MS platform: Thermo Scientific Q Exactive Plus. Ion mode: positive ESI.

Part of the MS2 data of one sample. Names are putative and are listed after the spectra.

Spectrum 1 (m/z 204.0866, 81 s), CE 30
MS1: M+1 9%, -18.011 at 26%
60.045:41[C2H6NO+] 72.081:23[C4H10N+] 84.045:38[C4H6NO+] 114.055:24[C5H8NO2+] 118.086:25[C5H12NO2+] 126.055:10[C6H8NO2+] 130.050:34[C5H8NO3+] 138.055:7[C7H8NO2+] 140.070:13[C7H10NO2+] 142.050:33[C6H8NO3+] 159.113:21 168.065:7[C8H10NO3+] 186.076:100[C8H12NO4+] 204.086:14[precursor]
Spectrum 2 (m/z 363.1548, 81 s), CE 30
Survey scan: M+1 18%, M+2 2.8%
70.066:3 72.081:4[C4H10N+] 84.081:5[C5H10N+] 86.097:7[C5H12N+] 91.054:3 119.049:9[C8H7O+] 123.044:20[C7H7O2+] 136.076:69[C8H10NO+] 137.079:3 137.982:3 147.044:10[C9H7O2+] 165.055:62[C9H9O3+] 173.127:3 182.081:100[C9H12NO3+]
Spectrum 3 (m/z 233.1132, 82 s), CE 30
58.066:9[C3H8N+] 69.070:5[C5H9+] 72.081:3 74.061:13[C3H8NO+] 84.045:8[C4H6NO+] 84.081:2 86.097:100[C5H12N+] 104.071:13[C4H10NO2+] 120.066:4[C4H10NO3+] 130.050:3 132.102:4 170.081:4 187.144:3
Spectrum 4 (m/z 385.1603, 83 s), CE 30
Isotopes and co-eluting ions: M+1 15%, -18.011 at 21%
69.044:14 84.045:14[C4H6NO+] 84.081:7[C5H10N+] 123.044:9[C7H7O2+] 126.055:21[C6H8NO2+] 130.050:8[C5H8NO3+] 136.076:46[C8H10NO+] 142.050:9[C6H8NO3+] 165.055:45[C9H9O3+] 182.081:100[C9H12NO3+] 186.076:32[C8H12NO4+] 204.087:76[C8H14NO5+] 254.088:25 280.196:6
Spectrum 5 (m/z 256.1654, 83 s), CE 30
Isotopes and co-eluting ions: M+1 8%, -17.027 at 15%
70.066:6[C4H8N+] 84.081:11[C5H10N+] 95.060:10[C5H7N2+] 97.028:6[C5H5O2+] 110.071:52[C5H8N3+] 112.087:5[C5H10N3+] 125.071:5[C6H9N2O+] 130.086:6[C6H12NO2+] 156.077:14[C6H10N3O2+] 196.072:8 210.088:6 210.160:33[C11H20N3O+] 239.140:6[C12H19N2O3+] 256.165:100[precursor]
Spectrum 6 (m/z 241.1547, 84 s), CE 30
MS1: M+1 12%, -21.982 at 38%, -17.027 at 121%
57.070:2[C4H9+] 58.066:3[C3H8N+] 69.071:1[C5H9+] 70.066:3[C4H8N+] 84.081:7[C5H10N+] 128.107:2[C7H14NO+] 151.059:2 182.100:2 195.085:5 195.149:25[C11H19N2O+] 196.096:1[C10H14NO3+] 210.088:1 223.108:1 241.155:100[precursor]
Spectrum 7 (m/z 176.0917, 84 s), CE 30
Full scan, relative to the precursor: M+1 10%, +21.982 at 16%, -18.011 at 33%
60.045:13[C2H6NO+] 70.066:100[C4H8N+] 71.050:61[C4H7O+] 88.076:57[C4H10NO+] 98.060:9[C5H8NO+] 113.071:8 116.071:14[C5H10NO2+] 117.055:9[C5H9O3+] 130.050:11[C5H8NO3+] 130.086:100[C6H12NO2+] 134.081:39[C5H12NO3+] 149.023:22 159.076:7 176.091:13[precursor]
Spectrum 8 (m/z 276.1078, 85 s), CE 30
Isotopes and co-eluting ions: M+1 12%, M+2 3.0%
84.045:17[C4H6NO+] 86.097:4[C5H12N+] 96.044:7[C5H6NO+] 97.029:3 98.060:8[C5H8NO+] 109.028:4[C6H5O2+] 126.055:35[C6H8NO2+] 138.055:100[C7H8NO2+] 139.058:3 144.066:24[C6H10NO3+] 168.066:20[C8H10NO3+] 186.076:17[C8H12NO4+] 230.139:5 276.108:7[precursor]

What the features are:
1 (204.0866): The ion is C8H14NO5+. Likely class: Carboxylic acids and derivatives.
2 (363.1548): The ion is C18H23N2O6+.
3 (233.1132): Ion C9H17N2O5+, likely [M+H]+ of C9H16N2O5; structure open.
Structure candidates for C9H16N2O5 [M+H]+, most likely first: gamma-Glutamyl-2-aminobutyric acid, CCC(NC(=O)CCC(N)C(=O)O)C(=O)O (0.15) | not listed (0.85)
4 (385.1603): Ion C17H25N2O8+, likely [M+H]+ of C17H24N2O8; structure open.
Structure candidates for C17H24N2O8 [M+H]+, most likely first: O=C(CCC(NCC(O)CO)C(=O)O)NC(Cc1ccc(O)cc1)C(=O)O (in silico) (0.22) | not listed (0.78)
5 (256.1654): Ion formula probably C12H22N3O3+. Another ion of the same compound would help confirm this.
6 (241.1547): Ion C12H21N2O3+, likely [M+H]+ of C12H20N2O3; structure open.
Structure candidates for C12H20N2O3 [M+H]+, most likely first: O=C(NC1(C(=O)O)CCCC1)C1CCCCN1 (0.38) | not listed (0.62)
7 (176.0917): Ion C7H14NO4+, likely [M+H]+ of C7H13NO4; structure open.
Structure candidates for C7H13NO4 [M+H]+, most likely first: 5-acetamido-2-hydroxypentanoic acid, CC(=O)NCCCC(O)C(=O)O (0.11) | 2-acetamido-5-hydroxypentanoic acid, CC(=O)NC(CCCO)C(=O)O (in silico) (0.07) | not listed (0.82)
8 (276.1078): The ion is C11H18NO7+.
